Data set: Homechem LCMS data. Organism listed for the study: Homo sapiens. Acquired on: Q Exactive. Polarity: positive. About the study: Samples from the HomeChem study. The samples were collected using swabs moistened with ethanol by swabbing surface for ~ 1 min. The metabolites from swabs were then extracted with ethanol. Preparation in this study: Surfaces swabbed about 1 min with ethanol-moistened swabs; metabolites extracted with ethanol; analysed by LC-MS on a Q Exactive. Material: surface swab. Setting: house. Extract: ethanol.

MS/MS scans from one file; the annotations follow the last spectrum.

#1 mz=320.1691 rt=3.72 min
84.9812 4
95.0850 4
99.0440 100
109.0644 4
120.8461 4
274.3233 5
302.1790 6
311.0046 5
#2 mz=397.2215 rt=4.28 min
79.0544 17 C6H7+
81.0700 12 C6H9+
83.0856 21 C6H11+
97.1012 81 C7H13+
107.0854 27 C8H11+
109.1011 9 C8H13+
125.0960 100 C8H13O+
135.0804 14 C9H11O+
153.0910 19 C9H13O2+
171.1014 21 C9H15O3+
189.1119 82 C9H17O4+
227.1277 36 C12H19O4+
245.1383 26 C12H21O5+
397.2203 90 precursor
#3 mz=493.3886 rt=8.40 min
81.0700 25 C6H9+
97.0648 11 C6H9O+
107.0856 15 C8H11+
109.1012 20 C8H13+
121.1012 20 C9H13+
125.0597 30 C7H9O2+
131.0856 15 C10H11+
135.1169 12 C10H15+
145.1012 16 C11H13+
149.0962 46 C10H13O+
163.1115 26 C11H15O+
191.1066 22 C12H15O2+
209.1173 100 C12H17O3+
493.3908 43 precursor

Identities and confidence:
1 (320.1691): Not annotated.
2 (397.2215): Ion formula probably C21H33O7+. This ion alone may not settle the call. Confidence 0.88.
3 (493.3886): Precursor ion composition C30H53O5+; no structure assigned.
